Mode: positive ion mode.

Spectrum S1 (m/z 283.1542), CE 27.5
- very strong (above 50% of base peak): 163.1119 [C11H15O+]
- strong (20-50%): 79.0551 [C6H7+] 145.1013 [C11H13+] 149.0235 [C8H5O3+] 191.1069 [C12H15O2+ (C3H8O3 lost)] 233.1174 [C14H17O3+ (CH6O2 lost)]
- medium (5-20%): 67.0550 [C5H7+] 69.0707 [C5H9+] 81.0707 [C6H9+] 83.0496 [C5H7O+] 91.0548 [C7H7+] 93.0705 [C7H9+] 95.0499 [C6H7O+] 95.0861 [C7H11+] 97.0292 [C5H5O2+] 97.0654 [C6H9O+] 98.9758 105.0704 [C8H9+] 107.0496 [C7H7O+] 107.0860 [C8H11+] 109.0654 [C7H9O+] 117.0700 [C9H9+] 119.0860 [C9H11+] 121.0288 [C7H5O2+] 121.0651 [C8H9O+] 131.0857 [C10H11+] 147.1170 [C11H15+] 159.1170 [C12H15+] 167.0340 [C8H7O4+] 173.0963 [C12H13O+] 181.0499 [C9H9O4+] 187.1116 [C13H15O+ (C2H8O4 lost)] 189.1273 [C13H17O+ (C2H6O4 lost)] 205.1236 [C13H17O2+ (C2H6O3 lost)] 209.0445 215.1066 [C14H15O2+ (CH8O3 lost)]
Interpretation: Composition C15H23O5+; not identified further. Confidence 1.00.

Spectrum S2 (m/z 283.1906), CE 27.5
- very strong (above 50% of base peak): 67.0551 [C5H7+] 81.0706 [C6H9+] 95.0862 [C7H11+] 185.1177 [C10H17O3+ (C6H10O lost)] 239.1646 [C14H23O3+ (C2H4O lost)] 283.1898 [precursor]
- strong (20-50%): 55.0552 [C4H7+] 57.0344 [C3H5O+] 69.0707 [C5H9+] 79.0550 [C6H7+] 91.0550 [C7H7+] 93.0706 [C7H9+] 97.0655 [C6H9O+] 105.0704 [C8H9+] 107.0860 [C8H11+] 109.1017 [C8H13+] 119.0862 [C9H11+] 121.1015 [C9H13+] 125.0965 [C8H13O+] 133.1011 [C10H13+] 135.1169 [C10H15+] 141.0548 [C7H9O3+] 167.1070 [C10H15O2+] 179.1060 221.1542 [C14H21O2+ (C2H6O2 lost)]
- medium (5-20%): 55.0187 [C3H3O+] 83.0498 [C5H7O+] 83.0862 [C6H11+] 95.0495 [C6H7O+] 97.1019 [C7H13+] 99.0080 [C4H3O3+] 123.0446 [C7H7O2+] 123.1171 [C9H15+] 125.0598 [C7H9O2+] 251.2004 265.1806 [C16H25O3+ (H2O lost)]
Interpretation: Composition C16H27O4+; not identified further. Confidence 0.98.

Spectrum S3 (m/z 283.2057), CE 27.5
- very strong (above 50% of base peak): 147.1170 [C11H15+]
- strong (20-50%): 283.2059 [precursor]
- medium (5-20%): 185.1328 [C14H17+ (C6H10O lost)]
- weak (below 5%): 55.0550 67.0549 69.0708 79.0549 81.0707 91.0547 93.0706 95.0862 105.0704 107.0862 109.1016 117.0703 119.0860 [C9H11+] 121.1017 131.0857 133.1014 [C10H13+] 143.0857 145.1012 [C11H13+] 146.1094 156.0935 157.1012 159.1170 [C12H15+] 161.1326 169.1015 170.1090 171.1172 173.1331 182.1092 183.1168 187.1487 197.1330 199.1483 213.1640
Interpretation: Composition C20H27O+; not identified further. Confidence 1.00.

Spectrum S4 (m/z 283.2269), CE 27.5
- very strong (above 50% of base peak): 67.0551 [C5H7+] 81.0706 [C6H9+] 95.0861 [C7H11+]
- strong (20-50%): 55.0551 [C4H7+] 69.0707 [C5H9+] 79.0550 [C6H7+] 83.0863 [C6H11+] 91.0549 [C7H7+] 93.0705 [C7H9+] 107.0860 [C8H11+] 109.1017 [C8H13+] 121.1015 [C9H13+] 133.1014 [C10H13+] 135.1170 [C10H15+] 215.1799 [C16H23+ (CH8O3 lost)] 251.2008 [C16H27O2+ (CH4O lost)]
- medium (5-20%): 85.0655 [C5H9O+] 97.0654 [C6H9O+] 97.1018 [C7H13+] 105.0703 [C8H9+] 111.0809 [C7H11O+] 119.0860 [C9H11+] 123.1173 [C9H15+] 131.0858 [C10H11+] 137.0963 [C9H13O+] 145.1014 [C11H13+] 147.1169 [C11H15+] 149.1328 [C11H17+] 151.1117 [C10H15O+] 159.1168 173.1327 197.1327 233.1901 [C16H25O+ (CH6O2 lost)]
- weak (below 5%): 95.0496 [C6H7O+] 137.1326 [C10H17+] 191.1434
Interpretation: Composition C17H31O3+; not identified further. Confidence 0.99.

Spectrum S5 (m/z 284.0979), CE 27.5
- very strong (above 50% of base peak): 85.0291 [C4H5O2+] 97.0290 [C5H5O2+] 105.0187 [C3H5O4+] 127.0393 [C6H7O3+] 145.0497 [C6H9O4+]
- strong (20-50%): 69.0343 [C4H5O+] 81.0342 [C5H5O+] 87.0084 [C3H3O3+] 109.0289 [C6H5O2+] 159.0291 [C6H7O5+] 231.0501 [C9H11O7+ (2 H2O + NH3 lost)]
- medium (5-20%): 53.0394 [C4H5+] 55.0188 [C3H3O+] 61.0293 [C2H5O2+] 71.0500 [C4H7O+] 73.0292 [C3H5O2+] 99.0446 [C5H7O2+] 108.0450 121.0651 [C8H9O+] 164.0706 213.0394 [C9H9O6+ (H9NO3 lost)] 248.0772 [C9H14NO7+ (2 H2O lost)] 249.0609 [C9H13O8+ (H2O + NH3 lost)] 284.0978 [precursor]
- weak (below 5%): 57.0344 68.9980 91.0394 93.0705 117.0184 126.0553 129.0183 [C5H5O4+] 147.0289 164.0341 224.0912 230.0670 241.0860
Interpretation: C9H18NO9+; most likely C9H14O9 as [M+NH4]+. No structure assigned. Confidence 0.97.
Possible structures for C9H14O9 [M+NH4]+ (probability): 0.38 O=C(O)CC(=O)OCC1OC(O)C(O)C(O)C1O | 0.62 something else

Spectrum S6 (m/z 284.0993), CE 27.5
- very strong (above 50% of base peak): 152.0569 [C5H6N5O+]
- medium (5-20%): 135.0303 [C5H3N4O+]
- weak (below 5%): 69.0343 85.0292 98.9759 107.0498 110.0353 153.0407 [C5H5N4O2+] 201.0518 239.0442
Interpretation: C10H14N5O5+; most likely C10H13N5O5 as [M+H]+. No structure assigned. Likely class: Purine nucleosides. Confidence 1.00.
Possible structures for C10H13N5O5 [M+H]+ (probability): 0.43 Guanosine, Nc1nc2c(ncn2C2OC(CO)C(O)C2O)c(=O)[nH]1 | 0.57 something else

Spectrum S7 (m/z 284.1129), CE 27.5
- very strong (above 50% of base peak): 70.0659 [C4H8N+] 112.0761 [C6H10NO+]
- strong (20-50%): 140.0707 [C7H10NO2+]
- medium (5-20%): 109.0288 [C6H5O2+]
- weak (below 5%): 81.0342 116.0711 158.0814 [C7H12NO3+] 266.1043 284.1111 [precursor]
Interpretation: Composition C13H18NO6+; not identified further. Likely class: Carboxylic acids and derivatives. Confidence 0.98.

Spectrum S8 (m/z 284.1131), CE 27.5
- very strong (above 50% of base peak): 70.0660 [C4H8N+] 112.0761 [C6H10NO+]
- strong (20-50%): 140.0707 [C7H10NO2+]
- medium (5-20%): 109.0288 [C6H5O2+]
- weak (below 5%): 81.0343 116.0713 158.0814 [C7H12NO3+] 266.1028 284.1122 [precursor]
Interpretation: Composition C13H18NO6+; not identified further. Likely class: Carboxylic acids and derivatives. Confidence 0.98.

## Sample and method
Species named by the depositors: Osmanthus fragrans
Acquired on: Q Exactive
Dataset: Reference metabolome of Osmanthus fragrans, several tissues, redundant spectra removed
